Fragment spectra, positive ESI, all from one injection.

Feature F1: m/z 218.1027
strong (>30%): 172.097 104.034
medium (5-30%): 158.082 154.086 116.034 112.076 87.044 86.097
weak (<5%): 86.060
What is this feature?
C9H16NO5+; most likely C9H15NO5 as [M+H]+. No structure assigned. Class: Carboxylic acids and derivatives. It comes off at 1.8 min.
Peak formulas, by exact mass: 86.097: C5H12N+ | 87.044: C4H7O2+ | 104.034: C3H6NO3+ | 112.076: C6H10NO+ | 116.034: C4H6NO3+ | 154.086: C8H12NO2+ | 158.082: C7H12NO3+ | 172.097: C8H14NO3+
Ranked candidates for C9H15NO5 [M+H]+: 2-[(2-carboxyacetyl)amino]-3-methylpentanoic acid, CCC(C)C(NC(=O)CC(=O)O)C(=O)O (in silico): 12% | 2-[(2-carboxyacetyl)amino]-4-methylpentanoic acid, CC(C)CC(NC(=O)CC(=O)O)C(=O)O (in silico): 3% | other: 85%

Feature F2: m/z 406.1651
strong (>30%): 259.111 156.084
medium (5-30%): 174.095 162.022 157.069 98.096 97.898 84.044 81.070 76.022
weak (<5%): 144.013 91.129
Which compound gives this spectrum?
C16H28N3O7S+; most likely C16H27N3O7S as [M+H]+. No structure assigned. Class: Carboxylic acids and derivatives. It comes off at 1.9 min.
Peak formulas, by exact mass: 76.022: C2H6NS+ | 81.070: C6H9+ | 84.044: C4H6NO+ | 98.096: C6H12N+ | 144.013: CH6NO7+ | 156.084: C8H14NS+ | 157.069: C8H13OS+ | 162.022: C5H8NO3S+ | 174.095: C8H16NOS+ | 259.111: C11H19N2O3S+
Ranked candidates for C16H27N3O7S [M+H]+: CCCC(CC=O)SCC(NC(=O)CCC(N)C(=O)O)C(=O)NCC(=O)O: 37% | other: 63%

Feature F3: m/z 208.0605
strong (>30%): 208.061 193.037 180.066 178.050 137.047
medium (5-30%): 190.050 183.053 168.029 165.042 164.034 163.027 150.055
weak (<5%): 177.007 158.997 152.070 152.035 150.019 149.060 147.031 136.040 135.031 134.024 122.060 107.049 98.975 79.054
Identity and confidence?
Ion formula C10H10NO4+; adduct and structure open. It comes off at 1.9 min.
Peak formulas, by exact mass: 137.047: C7H7NO2+• | 150.055: C8H8NO2+ | 152.035: C7H6NO3+ | 163.027: C8H5NO3+• | 164.034: C8H6NO3+ | 165.042: C8H7NO3+• | 168.029: C7H6NO4+ | 178.050: C9H8NO3+ | 180.066: C9H10NO3+ | 183.053: C8H9NO4+• | 190.050: C10H8NO3+ | 193.037: C9H7NO4+• | 208.061: C10H10NO4+ precursor

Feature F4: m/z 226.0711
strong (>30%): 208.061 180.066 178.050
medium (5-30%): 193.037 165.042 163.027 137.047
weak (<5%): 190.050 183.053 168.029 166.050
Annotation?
Ion formula C10H12NO5+; adduct and structure open. It comes off at 2.0 min.
Peak formulas, by exact mass: 165.042: C8H7NO3+• | 178.050: C9H8NO3+ | 180.066: C9H10NO3+ | 190.050: C10H8NO3+ | 193.037: C9H7NO4+• | 208.061: C10H10NO4+

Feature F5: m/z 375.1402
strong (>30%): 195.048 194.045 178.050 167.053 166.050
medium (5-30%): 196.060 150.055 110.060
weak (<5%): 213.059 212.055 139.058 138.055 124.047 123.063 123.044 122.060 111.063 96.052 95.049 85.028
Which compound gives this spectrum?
C15H23N2O9+; most likely C15H19NO9 as [M+NH4]+. No structure assigned. It comes off at 2.0 min.
Peak formulas, by exact mass: 95.049: C6H7O+ | 110.060: C6H8NO+ | 150.055: C8H8NO2+ | 166.050: C8H8NO3+ | 178.050: C9H8NO3+ | 194.045: C9H8NO4+ | 196.060: C9H10NO4+
Ranked candidates for C15H19NO9 [M+NH4]+: HMBOA + O-Hex, COc1ccc2c(c1)OC(OC1OC(CO)C(O)C(O)C1O)C(=O)N2: 40% | COc1ccc2c(c1)OC(C1OC(CO)C(O)C(O)C1O)C(=O)N2O: 3% | other: 57%

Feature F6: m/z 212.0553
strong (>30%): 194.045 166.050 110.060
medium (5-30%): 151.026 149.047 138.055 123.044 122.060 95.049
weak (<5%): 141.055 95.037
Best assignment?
Ion formula C9H10NO5+; adduct and structure open. Class: Benzoxazines. It comes off at 2.0 min.
Peak formulas, by exact mass: 95.049: C6H7O+ | 110.060: C6H8NO+ | 122.060: C7H8NO+ | 123.044: C7H7O2+ | 138.055: C7H8NO2+ | 166.050: C8H8NO3+ | 194.045: C9H8NO4+

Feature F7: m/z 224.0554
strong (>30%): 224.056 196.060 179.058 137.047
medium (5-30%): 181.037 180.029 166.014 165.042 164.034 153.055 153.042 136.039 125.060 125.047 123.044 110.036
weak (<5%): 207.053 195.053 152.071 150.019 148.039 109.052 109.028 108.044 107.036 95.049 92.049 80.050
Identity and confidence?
Ion formula C10H10NO5+; adduct and structure open. It comes off at 2.0 min.
Peak formulas, by exact mass: 80.050: C5H6N+ | 108.044: C6H6NO+ | 110.036: C6H6O2+• | 123.044: C7H7O2+ | 125.060: C7H9O2+ | 136.039: C7H6NO2+ | 137.047: C7H7NO2+• | 148.039: C8H6NO2+ | 153.042: C7H7NO3+• | 153.055: C8H9O3+ | 164.034: C8H6NO3+ | 166.014: C7H4NO4+ | 179.058: C9H9NO3+• | 180.029: C8H6NO4+ | 181.037: C8H7NO4+• | 196.060: C9H10NO4+ | 224.056: C10H10NO5+ precursor

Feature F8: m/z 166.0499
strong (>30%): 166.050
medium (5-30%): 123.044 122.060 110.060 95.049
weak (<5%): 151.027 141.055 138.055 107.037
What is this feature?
Formula C8H7NO3, ion [M+H]+. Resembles Coixol (COc1ccc2[nH]c(=O)oc2c1) but not peak for peak; possibly an isomer. Class: Organoheterocyclic compounds / Benzoxazoles. Possibly an in-source product of F5. It comes off at 2.0 min.
Peak formulas, by exact mass: 95.049: C6H7O+ | 110.060: C6H8NO+ | 122.060: C7H8NO+ | 123.044: C7H7O2+ | 138.055: C7H8NO2+ | 151.027: C7H5NO3+• | 166.050: C8H8NO3+ precursor

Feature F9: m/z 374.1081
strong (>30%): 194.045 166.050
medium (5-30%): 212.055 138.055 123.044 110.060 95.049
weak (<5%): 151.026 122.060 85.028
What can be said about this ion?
Level 3: C15H19NO10 | [M+H]+ | DIMBOA + O-Hex or isomer | COc1ccc2c(c1)OC(OC1OC(CO)C(O)C(O)C1O)C(=O)N2O. Compound class: Organooxygen compounds. It comes off at 2.0 min.
Peak formulas, by exact mass: 85.028: C4H5O2+ | 95.049: C6H7O+ | 110.060: C6H8NO+ | 122.060: C7H8NO+ | 138.055: C7H8NO2+ | 166.050: C8H8NO3+ | 194.045: C9H8NO4+ | 212.055: C9H10NO5+

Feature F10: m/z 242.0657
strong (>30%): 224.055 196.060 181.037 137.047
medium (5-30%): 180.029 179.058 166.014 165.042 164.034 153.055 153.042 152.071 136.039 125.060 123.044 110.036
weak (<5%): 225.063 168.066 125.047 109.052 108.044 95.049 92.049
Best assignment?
Ion formula C10H12NO6+; adduct and structure open. It comes off at 2.0 min.
Peak formulas, by exact mass: 110.036: C6H6O2+• | 123.044: C7H7O2+ | 125.060: C7H9O2+ | 136.039: C7H6NO2+ | 137.047: C7H7NO2+• | 152.071: C8H10NO2+ | 153.055: C8H9O3+ | 164.034: C8H6NO3+ | 166.014: C7H4NO4+ | 168.066: C8H10NO3+ | 179.058: C9H9NO3+• | 180.029: C8H6NO4+ | 181.037: C8H7NO4+• | 196.060: C9H10NO4+ | 224.055: C10H10NO5+

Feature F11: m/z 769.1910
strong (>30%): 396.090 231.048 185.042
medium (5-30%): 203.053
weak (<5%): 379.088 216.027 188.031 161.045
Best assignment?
Ion formula C30H38N2NaO20+; adduct and structure open. It comes off at 2.0 min.
Peak formulas, by exact mass: 185.042: C6H10NaO5+ | 203.053: C6H12NaO6+ | 216.027: C9H7NNaO4+ | 231.048: C7H12NaO7+ | 396.090: C15H19NNaO10+

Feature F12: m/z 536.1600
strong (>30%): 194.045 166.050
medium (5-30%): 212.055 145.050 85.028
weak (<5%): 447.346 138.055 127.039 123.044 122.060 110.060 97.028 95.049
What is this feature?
Ion formula C21H30NO15+; adduct and structure open. Class: Benzoxazines. It comes off at 2.0 min.
Peak formulas, by exact mass: 85.028: C4H5O2+ | 110.060: C6H8NO+ | 127.039: C6H7O3+ | 145.050: C6H9O4+ | 166.050: C8H8NO3+ | 194.045: C9H8NO4+ | 212.055: C9H10NO5+

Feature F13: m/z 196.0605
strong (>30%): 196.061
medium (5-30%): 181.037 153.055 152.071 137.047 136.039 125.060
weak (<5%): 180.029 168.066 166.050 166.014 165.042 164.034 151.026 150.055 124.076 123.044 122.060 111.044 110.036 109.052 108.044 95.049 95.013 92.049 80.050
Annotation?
Ion formula C9H10NO4+; adduct and structure open. It comes off at 2.0 min.
Peak formulas, by exact mass: 110.036: C6H6O2+• | 123.044: C7H7O2+ | 125.060: C7H9O2+ | 136.039: C7H6NO2+ | 137.047: C7H7NO2+• | 152.071: C8H10NO2+ | 153.055: C8H9O3+ | 164.034: C8H6NO3+ | 165.042: C8H7NO3+• | 166.014: C7H4NO4+ | 181.037: C8H7NO4+• | 196.061: C9H10NO4+ precursor

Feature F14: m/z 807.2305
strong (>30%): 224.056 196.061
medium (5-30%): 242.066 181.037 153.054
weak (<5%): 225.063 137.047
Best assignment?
Ion formula C32H43N2O22+; adduct and structure open. Class: Organooxygen compounds. It comes off at 2.0 min.
Peak formulas, by exact mass: 153.054: C8H9O3+ | 181.037: C8H7NO4+• | 196.061: C9H10NO4+ | 224.056: C10H10NO5+ | 242.066: C10H12NO6+
Ranked candidates for C16H21NO11 [2M+H]+: COc1ccc2c(c1OC)OC(OC1OC(CO)C(O)C(O)C1O)C(=O)N2O: 30% | other: 70%

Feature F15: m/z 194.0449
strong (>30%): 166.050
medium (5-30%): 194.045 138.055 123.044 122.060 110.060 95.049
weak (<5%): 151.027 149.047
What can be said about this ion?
Ion formula C9H8NO4+; adduct and structure open. It comes off at 2.1 min.
Peak formulas, by exact mass: 95.049: C6H7O+ | 110.060: C6H8NO+ | 122.060: C7H8NO+ | 123.044: C7H7O2+ | 138.055: C7H8NO2+ | 166.050: C8H8NO3+ | 194.045: C9H8NO4+ precursor

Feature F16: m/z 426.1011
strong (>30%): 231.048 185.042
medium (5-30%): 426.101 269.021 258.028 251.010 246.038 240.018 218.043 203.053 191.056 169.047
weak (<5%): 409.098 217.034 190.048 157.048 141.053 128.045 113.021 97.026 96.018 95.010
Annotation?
C16H21NNaO11+; most likely C16H21NO11 as [M+Na]+. No structure assigned. Class: Organooxygen compounds. It comes off at 2.1 min.
Peak formulas, by exact mass: 169.047: C6H10NaO4+ | 185.042: C6H10NaO5+ | 191.056: C7H11O6+ | 203.053: C6H12NaO6+ | 218.043: C9H9NNaO4+ | 231.048: C7H12NaO7+ | 246.038: C10H9NNaO5+ | 426.101: C16H21NNaO11+ precursor
Ranked candidates for C16H21NO11 [M+Na]+: COc1ccc2c(c1OC)OC(OC1OC(CO)C(O)C(O)C1O)C(=O)N2O: 46% | COc1ccc2c(c1)OC(O)(C1(O)C(O)OC(CO)C(O)C1O)C(=O)N2OC: 5% | COc1cc2c(cc1OC)N(O)C(=O)C(OC1OC(CO)C(O)C(O)C1O)O2 (in silico): 4% | COc1c(CO)ccc2c1OC(OC1OC(CO)C(O)C(O)C1O)C(=O)N2O: 4% | other: 41%

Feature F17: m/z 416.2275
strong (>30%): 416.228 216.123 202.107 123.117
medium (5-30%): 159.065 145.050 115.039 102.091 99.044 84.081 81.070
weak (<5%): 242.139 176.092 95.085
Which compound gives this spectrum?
C20H34NO8+; most likely C20H33NO8 as [M+H]+. No structure assigned. It comes off at 2.2 min.
Peak formulas, by exact mass: 81.070: C6H9+ | 84.081: C5H10N+ | 99.044: C5H7O2+ | 102.091: C5H12NO+ | 115.039: C5H7O3+ | 123.117: C9H15+ | 145.050: C6H9O4+ | 159.065: C7H11O4+ | 176.092: C7H14NO4+ | 202.107: C9H16NO4+ | 216.123: C10H18NO4+ | 416.228: C20H34NO8+ precursor

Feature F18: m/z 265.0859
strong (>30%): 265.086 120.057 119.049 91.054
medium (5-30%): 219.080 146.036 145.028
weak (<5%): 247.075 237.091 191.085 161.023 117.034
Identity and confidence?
Ion formula C17H13O3+; adduct and structure open. It comes off at 2.2 min.
Peak formulas, by exact mass: 91.054: C7H7+ | 119.049: C8H7O+ | 120.057: C8H8O+• | 145.028: C9H5O2+ | 146.036: C9H6O2+• | 219.080: C16H11O+ | 265.086: C17H13O3+ precursor

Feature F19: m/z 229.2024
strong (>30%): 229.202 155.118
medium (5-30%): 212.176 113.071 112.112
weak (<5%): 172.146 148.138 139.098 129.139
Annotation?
Ion formula C11H25N4O+; adduct and structure open. It comes off at 2.2 min.
Peak formulas, by exact mass: 112.112: C7H14N+ | 113.071: C5H9N2O+ | 129.139: C7H17N2+ | 155.118: C8H15N2O+ | 212.176: C11H22N3O+ | 229.202: C11H25N4O+ precursor

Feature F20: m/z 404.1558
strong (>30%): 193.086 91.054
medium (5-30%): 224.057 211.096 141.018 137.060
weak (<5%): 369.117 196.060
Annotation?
C17H26NO10+; most likely C17H22O10 as [M+NH4]+. No structure assigned. Class: Organooxygen compounds. It comes off at 2.3 min.
Peak formulas, by exact mass: 91.054: C7H7+ | 137.060: C8H9O2+ | 141.018: C6H5O4+ | 193.086: C11H13O3+ | 196.060: C9H10NO4+ | 211.096: C11H15O4+ | 369.117: C17H21O9+
Ranked candidates for C17H22O10 [M+NH4]+: O=C(Cc1ccccc1)OCC(CO)OC1OC(C(=O)O)C(O)C(O)C1O (in silico): 7% | O=C(Cc1ccccc1)OCC(O)COC1OC(C(=O)O)C(O)C(O)C1O (in silico): 4% | other: 89%

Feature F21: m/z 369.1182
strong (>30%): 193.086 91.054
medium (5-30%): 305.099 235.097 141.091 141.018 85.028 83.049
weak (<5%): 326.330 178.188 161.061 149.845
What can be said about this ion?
Ion formula probably C17H21O9+. It comes off at 2.3 min.
Peak formulas, by exact mass: 83.049: C5H7O+ | 85.028: C4H5O2+ | 91.054: C7H7+ | 141.018: C6H5O4+ | 141.091: C8H13O2+ | 193.086: C11H13O3+ | 235.097: C13H15O4+

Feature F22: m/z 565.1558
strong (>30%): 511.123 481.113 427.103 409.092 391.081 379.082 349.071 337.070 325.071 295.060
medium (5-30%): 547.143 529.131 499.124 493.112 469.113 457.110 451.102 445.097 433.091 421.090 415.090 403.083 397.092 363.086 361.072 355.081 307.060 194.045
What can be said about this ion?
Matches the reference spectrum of Isoschaftoside. Formula C26H28O14, ion [M+H]+, structure O=c1cc(-c2ccc(O)cc2)oc2c(C3OC(CO)C(O)C(O)C3O)c(O)c(C3OCC(O)C(O)C3O)c(O)c12. The spectrum does not separate it from Schaftoside (O=c1cc(-c2ccc(O)cc2)oc2c(C3OCC(O)C(O)C3O)c(O)c(C3OC(CO)C(O)C(O)C3O)c(O)c12). Compound class: Phenylpropanoids and polyketides / Flavonoids. It comes off at 2.3 min.
Peak formulas, by exact mass: 295.060: C17H11O5+ | 307.060: C18H11O5+ | 325.071: C18H13O6+ | 337.070: C19H13O6+ | 355.081: C19H15O7+ | 397.092: C21H17O8+ | 403.083: C23H15O7+ | 421.090: C23H17O8+ | 427.103: C22H19O9+ | 433.091: C24H17O8+ | 445.097: C18H21O13+ | 451.102: C24H19O9+ | 469.113: C24H21O10+ | 481.113: C25H21O10+ | 493.112: C26H21O10+ | 499.124: C25H23O11+ | 511.123: C26H23O11+

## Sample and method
Organism: Zea mays
Mass spectrometer: Q-Exactive
Study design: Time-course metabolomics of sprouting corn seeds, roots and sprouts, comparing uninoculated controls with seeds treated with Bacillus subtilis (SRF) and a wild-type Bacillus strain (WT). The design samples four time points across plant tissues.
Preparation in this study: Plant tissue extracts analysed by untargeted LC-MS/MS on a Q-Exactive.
Time: time point T3
Treatment: uninoculated control
Material: root
Title: Corn Time Laps II
Tags: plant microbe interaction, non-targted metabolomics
